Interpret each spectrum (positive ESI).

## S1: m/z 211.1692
91.0539:34 C7H7+; 95.0853:7 C7H11+; 97.1010:5 C7H13+; 105.0697:5 C8H9+; 109.0644:1; 109.1010:8 C8H13+; 111.1169:1; 123.0804:11 C8H11O+ (loss of C5H12O); 123.1168:5 C9H15+ (loss of C4H8O2); 127.0753:5 C7H11O2+ (loss of C6H12); 137.0962:3 C9H13O+ (loss of C4H10O); 141.0911:11 C8H13O2+ (loss of C5H10); 151.1118:1; 155.1066:2 C9H15O2+ (loss of C4H8); 165.1638:15 C12H21+ (loss of CH2O2); 193.1015:3; 193.1587:3 C13H21O+ (loss of H2O); 211.1694:100 C13H23O2+ precursor
ID: Likely formula C13H22O2 ([M+H]+, ion C13H23O2+). (p = 0.97). Elutes at 606 s.
Candidates for C13H22O2 [M+H]+, with the chance of each: 0.18 2-heptyl-3,4-dimethyl-2H-furan-5-one, CCCCCCCC1OC(=O)C(C)=C1C; 0.07 5-methyl-3-(5-methylheptyl)furan-2(5H)-one, CCC(C)CCCCC1=CC(C)OC1=O; 0.75 not listed

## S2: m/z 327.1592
91.0539:5 C7H7+; 98.9839:8; 105.0334:29 C7H5O+; 149.0598:12 C9H9O2+; 153.0700:11 C12H9+; 155.0605:5; 171.0442:40 C11H7O2+; 177.0547:16 C10H9O3+; 177.0910:7 C11H13O2+; 205.0860:100 C12H13O3+; 215.0257:4; 229.1008:5 C18H13+ (loss of C2H10O4); 231.0804:4; 233.0364:19; 249.0912:88 C17H13O2+ (loss of C3H10O2); 251.0470:8; 281.1162:13 C18H17O3+ (loss of C2H6O); 309.1486:75 C20H21O3+ (loss of H2O)
ID: Ion formula C20H23O4+; adduct and structure open. (p = 1.00). Elutes at 609 s.

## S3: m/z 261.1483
135.0804:17 C9H11O+; 139.0753:13; 149.0596:18 C9H9O2+; 159.0803:8 C11H11O+; 173.0960:10 C12H13O+ (loss of C4H8O2); 175.1116:9 C12H15O+ (loss of C4H6O2); 177.0908:10 C11H13O2+ (loss of C5H8O); 187.1119:23 C13H15O+ (loss of C3H6O2); 191.1066:9 C12H15O2+ (loss of C4H6O); 201.1272:25 C14H17O+ (loss of C2H4O2); 205.0858:12 C12H13O3+ (loss of C4H8); 205.1222:15 C13H17O2+ (loss of C3H4O); 215.1431:100 C15H19O+ (loss of CH2O2); 219.1018:9 C13H15O3+ (loss of C3H6); 233.1530:8 C15H21O2+ (loss of CO); 243.1378:68 C16H19O2+ (loss of H2O); 243.1741:13; 261.1482:74 C16H21O3+ precursor
ID: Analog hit: parthenolide | C=C1C(=O)OC2C1CCC(C)=CCCC1(C)OC21 | [M+H-H2O]+ | delta +30.0106 | +CH2O. 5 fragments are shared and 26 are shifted. Ion formula C16H21O3+. Treat the relationship as a lead only. Elutes at 614 s.

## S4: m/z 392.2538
207.1130:6 C11H15N2O2+; 224.1397:3; 290.1859:2; 308.1967:100 C16H26N3O3+ (loss of C5H8O); 374.2437:40 C21H32N3O3+ (loss of H2O); 392.2544:21 C21H34N3O4+ precursor
ID: Likely formula C21H33N3O4 ([M+H]+, ion C21H34N3O4+). (p = 0.99). Elutes at 630 s.
Candidates for C21H33N3O4 [M+H]+, with the chance of each: 0.04 CC(C)(C)C(=O)Nc1cc(NC(=O)C(C)(C)C)c(O)c(NC(=O)C(C)(C)C)c1 (in silico); 0.04 CC(C)CC(=O)Nc1cc(NC(=O)CC(C)C)c(O)c(NC(=O)CC(C)C)c1 (in silico); 0.03 CCCCC(=O)Nc1cc(NC(=O)CCCC)c(O)c(NC(=O)CCCC)c1 (in silico); 0.89 not listed

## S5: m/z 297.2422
95.0853:5 C7H11+; 109.1010:22 C8H13+; 123.1167:8 C9H15+; 137.0958:5 C9H13O+; 137.1321:4 C10H17+; 139.1115:5 C9H15O+; 149.1323:16 C11H17+; 151.1480:6 C11H19+; 155.1068:5 C9H15O2+; 175.0751:5; 203.1799:6 C15H23+ (loss of C3H10O3); 209.1899:8 C14H25O+ (loss of C4H8O2); 233.2263:18 C17H29+ (loss of CH2O2 + H2O); 243.2104:7 C18H27+ (loss of 3 H2O); 251.2367:4 C17H31O+ (loss of CH2O2); 261.2210:17 C18H29O+ (loss of 2 H2O); 279.2316:100 C18H31O2+ (loss of H2O); 297.2408:18 C18H33O3+ precursor
ID: Likely formula C18H32O3 ([M+H]+, ion C18H33O3+). (p = 0.77). Elutes at 643 s.

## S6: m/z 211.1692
91.0540:1 C7H7+; 95.0490:1 C6H7O+; 95.0854:7 C7H11+; 97.1010:4 C7H13+; 109.0647:4 C7H9O+; 109.1011:15 C8H13+; 111.1168:1 C8H15+; 113.0596:2 C6H9O2+ (loss of C7H14); 123.0805:5 C8H11O+ (loss of C5H12O); 123.1169:8 C9H15+ (loss of C4H8O2); 127.0755:14 C7H11O2+ (loss of C6H12); 137.0963:4 C9H13O+ (loss of C4H10O); 141.0912:4 C8H13O2+ (loss of C5H10); 151.1118:1 C10H15O+ (loss of C3H8O); 155.1067:3 C9H15O2+ (loss of C4H8); 165.1639:16 C12H21+ (loss of CH2O2); 193.1589:2 C13H21O+ (loss of H2O); 211.1695:100 C13H23O2+ precursor
ID: Likely formula C13H22O2 ([M+H]+, ion C13H23O2+). (p = 0.99). Elutes at 665 s.
Candidates for C13H22O2 [M+H]+, with the chance of each: 0.17 2-heptyl-3,4-dimethyl-2H-furan-5-one, CCCCCCCC1OC(=O)C(C)=C1C; 0.04 5-methyl-3-(5-methylheptyl)furan-2(5H)-one, CCC(C)CCCCC1=CC(C)OC1=O; 0.03 3-nonylideneoxolan-2-one, CCCCCCCCC=C1CCOC1=O; 0.76 not listed

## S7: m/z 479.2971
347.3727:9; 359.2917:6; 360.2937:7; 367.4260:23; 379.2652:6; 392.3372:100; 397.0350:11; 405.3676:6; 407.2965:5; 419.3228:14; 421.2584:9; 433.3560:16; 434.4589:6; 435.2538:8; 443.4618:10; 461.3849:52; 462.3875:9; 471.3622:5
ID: Unknown. Elutes at 669 s.

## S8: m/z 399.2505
98.9839:9; 101.0960:11; 124.9999:7 C2H6O4P+; 128.9536:5; 141.8362:2; 143.0101:22 C2H8O5P+; 156.8798:2; 164.9217:2; 199.0730:100 C6H16O5P+; 234.1247:2; 243.0985:3 C8H20O6P+; 275.1174:2; 299.1617:19 C12H28O6P+; 326.9377:2; 397.1712:2; 399.2451:45
ID: [M+H]+ of C18H39O7P. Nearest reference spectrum Tri(butoxyethyl)phosphate, CCCCOCCOP(=O)(OCCOCCCC)OCCOCCCC; the fit is partial, so an isomer is as likely. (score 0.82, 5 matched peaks). Elutes at 677 s.

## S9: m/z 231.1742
107.0490:1 C7H7O+; 109.1011:6 C8H13+; 133.0649:4 C9H9O+ (loss of C7H14); 135.0805:16 C9H11O+ (loss of C7H12); 147.0806:13 C10H11O+ (loss of C6H12); 149.0598:2; 149.0961:6 C10H13O+ (loss of C6H10); 161.0963:13 C11H13O+ (loss of C5H10); 173.0959:2 C12H13O+ (loss of C4H10); 175.0762:2; 175.1119:31 C12H15O+ (loss of C4H8); 175.1479:1; 189.1276:14 C13H17O+ (loss of C3H6); 202.1368:1; 203.1073:3; 203.1432:7 C14H19O+ (loss of C2H4); 213.1271:1; 231.1743:100 C16H23O+ precursor
ID: Ion formula C16H23O+; adduct and structure open. (p = 0.99). Elutes at 680 s.

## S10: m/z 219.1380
97.0646:4 C6H9O+; 107.0490:1; 121.0284:2 C7H5O2+ (loss of C7H14); 135.0805:3 C9H11O+ (loss of C5H8O); 141.0009:1; 145.0649:3 C10H9O+ (loss of C4H10O); 145.1017:1; 147.0805:1; 149.0598:36 C9H9O2+ (loss of C5H10); 149.0966:1; 159.0807:2 C11H11O+ (loss of C3H8O); 173.0961:8 C12H13O+ (loss of C2H6O); 177.0912:3 C11H13O2+ (loss of C3H6); 177.1281:1; 187.1118:1; 191.1070:2 C12H15O2+ (loss of C2H4); 201.1275:13 C14H17O+ (loss of H2O); 219.1381:100 C14H19O2+ precursor
ID: Ion formula C14H19O2+; adduct and structure open. (p = 1.00). Elutes at 683 s.

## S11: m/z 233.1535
111.0441:3 C6H7O2+; 111.0803:1 C7H11O+; 135.0804:5 C9H11O+ (loss of C6H10O); 145.0647:1 C10H9O+ (loss of C5H12O); 149.0598:10 C9H9O2+ (loss of C6H12); 149.0963:1 C10H13O+ (loss of C5H8O); 159.0803:2 C11H11O+ (loss of C4H10O); 163.0751:1 C10H11O2+ (loss of C5H10); 163.1122:2 C11H15O+ (loss of C4H6O); 173.0966:1 C12H13O+ (loss of C3H8O); 175.1115:1 C12H15O+ (loss of C3H6O); 177.0910:4 C11H13O2+ (loss of C4H8); 187.1118:5 C13H15O+ (loss of C2H6O); 189.1276:2 C13H17O+ (loss of C2H4O); 191.1066:3 C12H15O2+ (loss of C3H6); 205.1222:6 C13H17O2+ (loss of C2H4); 215.1431:11 C15H19O+ (loss of H2O); 233.1535:100 C15H21O2+ precursor
ID: Likely formula C15H20O2 ([M+H]+, ion C15H21O2+). (p = 0.88). Elutes at 690 s.

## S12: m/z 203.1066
107.0489:1; 116.0531:1; 121.0650:1; 128.9537:6; 133.0649:2 C9H9O+ (loss of C4H6O); 133.1009:1 C10H13+ (loss of C3H2O2); 135.0806:5 C9H11O+ (loss of C4H4O); 145.0647:1 C10H9O+ (loss of C3H6O); 147.0803:2 C10H11O+ (loss of C3H4O); 161.0962:18 C11H13O+ (loss of C2H2O); 161.1330:1; 175.0759:3 C11H11O2+ (loss of C2H4); 175.1117:8 C12H15O+ (loss of CO); 185.0960:4 C13H13O+ (loss of H2O); 200.0622:1; 201.0672:1; 203.1068:100 C13H15O2+ precursor
ID: Ion formula C13H15O2+; adduct and structure open. (p = 0.97). Elutes at 724 s.

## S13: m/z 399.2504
98.9841:5; 101.0959:13; 124.9994:5 C2H6O4P+; 128.9530:2; 143.0104:19 C2H8O5P+; 149.0599:2; 167.1009:1; 191.9836:1; 199.0732:100 C6H16O5P+; 243.1011:4; 299.1616:16 C12H28O6P+; 305.9702:1; 343.1290:1; 346.7302:1; 369.1674:1; 373.0863:1; 395.7993:1; 399.2459:26 C18H40O7P+ precursor
ID: Tentative: Tri(butoxyethyl)phosphate (C18H39O7P, [M+H]+), CCCCOCCOP(=O)(OCCOCCCC)OCCOCCCC, or a close isomer. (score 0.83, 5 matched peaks). Elutes at 742 s.

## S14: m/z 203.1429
107.0490:2 C7H7O+ (loss of C7H12); 116.0527:1; 119.0854:1; 128.9536:3; 133.0648:8 C9H9O+ (loss of C5H10); 133.1013:1 C10H13+ (loss of C4H6O); 135.0805:5 C9H11O+ (loss of C5H8); 147.0805:4 C10H11O+ (loss of C4H8); 147.1175:1 C11H15+ (loss of C3H4O); 161.0961:7 C11H13O+ (loss of C3H6); 161.1321:1; 175.0772:1; 175.1119:19 C12H15O+ (loss of C2H4); 185.1330:1; 203.1430:100 C14H19O+ precursor
ID: Ion formula probably C14H19O+. (p = 0.85). Elutes at 813 s.

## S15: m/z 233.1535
111.0802:3 C7H11O+; 121.1013:1 C9H13+; 135.0805:6 C9H11O+ (loss of C6H10O); 145.0648:1 C10H9O+ (loss of C5H12O); 149.0597:20 C9H9O2+ (loss of C6H12); 149.0963:4 C10H13O+ (loss of C5H8O); 149.1326:2 C11H17+ (loss of C4H4O2); 159.0809:1 C11H11O+ (loss of C4H10O); 163.1120:2 C11H15O+ (loss of C4H6O); 163.1483:2 C12H19+ (loss of C3H2O2); 175.1118:1 C12H15O+ (loss of C3H6O); 177.0909:7 C11H13O2+ (loss of C4H8); 177.1636:2 C13H21+ (loss of C2O2); 187.1117:6 C13H15O+ (loss of C2H6O); 191.1067:2 C12H15O2+ (loss of C3H6); 205.1224:3 C13H17O2+ (loss of C2H4); 215.1432:21 C15H19O+ (loss of H2O); 233.1535:100 C15H21O2+ precursor
ID: Likely formula C15H20O2 ([M+H]+, ion C15H21O2+). (p = 0.87). Elutes at 820 s.

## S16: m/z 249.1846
107.0490:2 C7H7O+; 109.1011:6 C8H13+; 133.0646:2 C9H9O+; 135.0804:17 C9H11O+; 147.0805:4 C10H11O+; 149.0962:8 C10H13O+; 151.0754:16 C9H11O2+ (loss of C7H14); 161.0962:4 C11H13O+ (loss of C5H12O); 163.1119:5 C11H15O+ (loss of C5H10O); 165.0911:5 C10H13O2+ (loss of C6H12); 175.1119:13 C12H15O+ (loss of C4H10O); 177.1275:4 C12H17O+ (loss of C4H8O); 179.1067:18 C11H15O2+ (loss of C5H10); 189.1275:4 C13H17O+ (loss of C3H8O); 191.1436:2 C13H19O+ (loss of C3H6O); 193.1224:14 C12H17O2+ (loss of C4H8); 231.1744:12 C16H23O+ (loss of H2O); 249.1849:100 C16H25O2+ precursor
ID: Likely formula C16H24O2 ([M+H]+, ion C16H25O2+). (p = 0.98). Elutes at 835 s.

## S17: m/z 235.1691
95.0853:3 C7H11+; 128.9536:1; 133.0649:1 C9H9O+; 135.0805:3 C9H11O+; 137.0599:1 C8H9O2+ (loss of C7H14); 147.0806:3 C10H11O+ (loss of C5H12O); 149.0963:2 C10H13O+ (loss of C5H10O); 151.0755:14 C9H11O2+ (loss of C6H12); 161.0963:2 C11H13O+ (loss of C4H10O); 163.1120:1 C11H15O+ (loss of C4H8O); 165.0912:18 C10H13O2+ (loss of C5H10); 175.1119:3 C12H15O+ (loss of C3H8O); 177.1276:2 C12H17O+ (loss of C3H6O); 179.1068:8 C11H15O2+ (loss of C4H8); 189.1276:1 C13H17O+ (loss of C2H6O); 193.1225:1 C12H17O2+ (loss of C3H6); 217.1589:8 C15H21O+ (loss of H2O); 235.1694:100 C15H23O2+ precursor
ID: Likely formula C15H22O2 ([M+H]+, ion C15H23O2+). (p = 0.98). Elutes at 871 s.

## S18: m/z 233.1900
107.0489:8 C7H7O+; 111.1168:2; 121.0649:1; 125.0962:3; 135.0804:100 C9H11O+ (loss of C7H14); 149.0598:3; 149.0961:28 C10H13O+ (loss of C6H12); 163.1118:84 C11H15O+ (loss of C5H10); 177.0914:1; 177.1274:18 C12H17O+ (loss of C4H8); 205.1224:3; 215.1433:1; 233.1900:50 C16H25O+ precursor
ID: Ion formula C16H25O+; adduct and structure open. (p = 1.00). Elutes at 885 s.

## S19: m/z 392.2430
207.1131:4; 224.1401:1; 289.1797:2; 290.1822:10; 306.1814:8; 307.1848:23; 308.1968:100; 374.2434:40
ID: Unknown. Elutes at 888 s.

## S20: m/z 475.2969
94.9665:3; 100.1116:11; 124.9996:5 C2H6O4P+; 128.9529:7; 137.8575:3; 163.0150:3; 251.0469:41 C12H12O4P+; 307.1093:100 C16H20O4P+; 363.1715:92 C20H28O4P+; 376.2596:17; 417.2400:8; 417.2976:4
ID: Likely formula C28H43O4P ([M+H]+, ion C28H44O4P+). (p = 0.96). Elutes at 899 s.
Candidates for C28H43O4P [M+H]+, with the chance of each: 0.34 bis(2,4-ditert-butylphenyl) hydrogen phosphate, CC(C)(C)c1ccc(OP(=O)(O)Oc2ccc(C(C)(C)C)cc2C(C)(C)C)c(C(C)(C)C)c1; 0.66 not listed

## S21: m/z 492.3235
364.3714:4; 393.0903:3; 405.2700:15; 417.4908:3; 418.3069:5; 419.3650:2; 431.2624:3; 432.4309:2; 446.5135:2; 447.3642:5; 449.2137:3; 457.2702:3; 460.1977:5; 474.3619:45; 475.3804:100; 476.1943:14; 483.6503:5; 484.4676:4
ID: No confident match or formula. Elutes at 947 s.

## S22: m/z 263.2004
95.0853:3 C7H11+; 97.1010:3 C7H13+; 109.1012:2 C8H13+; 121.1006:2 C9H13+; 123.1169:10 C9H15+; 135.0804:19 C9H11O+; 147.0803:4 C10H11O+; 149.0962:13 C10H13O+; 151.0753:10 C9H11O2+; 163.1117:2 C11H15O+; 165.0909:2 C10H13O2+ (loss of C7H14); 175.1119:37 C12H15O+ (loss of C5H12O); 177.1269:3 C12H17O+ (loss of C5H10O); 179.1066:19 C11H15O2+ (loss of C6H12); 189.1275:5 C13H17O+ (loss of C4H10O); 245.1904:8 C17H25O+ (loss of H2O); 245.2264:9; 263.2010:100 C17H27O2+ precursor
ID: Ion formula C17H27O2+; adduct and structure open. (p = 0.99). Elutes at 967 s.

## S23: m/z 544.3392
104.1068:42 C5H14NO+; 124.9998:2; 184.0734:100 C5H15NO4P+; 258.1102:3; 526.3296:9 C28H49NO6P+ (loss of H2O); 544.3401:16 C28H51NO7P+ precursor
ID: [M+H]+ of LPC 20:4, C28H50NO7P (rule-based lipid annotation). Elutes at 984 s.

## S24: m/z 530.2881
91.0540:11 C7H7+; 93.0698:10 C7H9+; 103.0388:100 C4H7O3+; 105.0696:11 C8H9+; 117.0698:7 C9H9+; 119.0855:19 C9H11+; 121.1013:8 C9H13+; 131.0851:10 C10H11+; 133.1014:16 C10H13+; 146.9818:21; 147.1170:10 C11H15+; 157.0498:31 C7H9O4+; 203.1796:24 C15H23+; 269.2267:13 C20H29+; 325.2731:9 C20H37O3+; 330.2774:12; 389.2687:75 C24H37O4+; 471.2478:17
ID: Ion formula C26H45NO8P+; adduct and structure open. (p = 0.98). Elutes at 996 s.

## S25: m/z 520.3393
104.1068:39 C5H14NO+; 124.9996:1; 184.0734:100 C5H15NO4P+; 258.1105:2; 337.2738:3; 443.2570:1; 502.3296:9 C26H49NO6P+ (loss of H2O); 520.3396:17 C26H51NO7P+ precursor
ID: Level 3: LPC 18:2 | C26H50NO7P | [M+H]+. Elutes at 1004 s.

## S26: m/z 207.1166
91.0539:17 C7H7+; 109.1010:1; 123.1169:1; 129.0698:60 C10H9+ (loss of C6H6); 135.0799:1; 147.0809:1; 149.0963:1; 151.0753:2; 161.0967:1; 164.9301:5; 165.1134:3; 178.0777:5; 179.0858:5 C14H11+ (loss of C2H4); 189.0924:1; 189.1274:1; 192.0938:1; 192.1465:1; 207.1167:100 C16H15+ precursor
ID: Ion formula C16H15+; adduct and structure open. (p = 1.00). Elutes at 1006 s.

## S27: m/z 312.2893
95.0853:2; 97.1010:1; 109.1011:1; 123.1168:1; 128.9534:1; 149.0599:3; 253.8903:2; 270.2793:6 C17H36NO+ (loss of C2H2O); 284.2948:100 C18H38NO+ (loss of CO); 294.2792:1; 312.2898:53 C19H38NO2+ precursor
ID: Likely formula C19H37NO2 ([M+H]+, ion C19H38NO2+). (p = 0.73). Elutes at 1032 s.
Candidates for C19H37NO2 [M+H]+, with the chance of each: 0.22 N-formyloctadecanamide, CCCCCCCCCCCCCCCCCC(=O)NC=O; 0.78 not listed

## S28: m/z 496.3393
104.1068:47 C5H14NO+; 124.9998:1; 184.0733:100 C5H15NO4P+; 258.1103:3; 313.2738:4; 419.2568:1; 478.3297:11 C24H49NO6P+ (loss of H2O); 496.3402:26 C24H51NO7P+ precursor
ID: Fragments are those of a lysophosphatidylcholine. Mass fits LPC 16:0, C24H50NO7P, as [M+H]+. Elutes at 1110 s.

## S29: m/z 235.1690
97.1009:2 C7H13+; 123.0439:2 C7H7O2+; 128.9535:4; 135.0805:1 C9H11O+; 137.0597:2 C8H9O2+ (loss of C7H14); 137.0961:1 C9H13O+ (loss of C6H10O); 147.0804:1 C10H11O+ (loss of C5H12O); 151.0753:7 C9H11O2+ (loss of C6H12); 161.0961:2 C11H13O+ (loss of C4H10O); 165.0910:10 C10H13O2+ (loss of C5H10); 175.1117:2 C12H15O+ (loss of C3H8O); 179.1066:7 C11H15O2+ (loss of C4H8); 189.1637:2 C14H21+ (loss of CH2O2); 193.0206:2; 193.1223:2 C12H17O2+ (loss of C3H6); 207.1742:3 C14H23O+ (loss of CO); 217.1586:4 C15H21O+ (loss of H2O); 235.1692:100 C15H23O2+ precursor
ID: Ion formula C15H23O2+; adduct and structure open. (p = 1.00). Elutes at 1118 s.

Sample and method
Sample origin: Homo sapiens
Instrument: LTQ Orbitrap Velos
Study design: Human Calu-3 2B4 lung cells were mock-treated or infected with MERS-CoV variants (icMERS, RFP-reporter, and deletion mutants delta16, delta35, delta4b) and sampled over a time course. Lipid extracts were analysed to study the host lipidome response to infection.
Sample metadata: treatment: MERS-CoV delta16 mutant infection; method: lipidomics, positive mode; time: 0 hours; material: Calu-3 2B4 cells
Title: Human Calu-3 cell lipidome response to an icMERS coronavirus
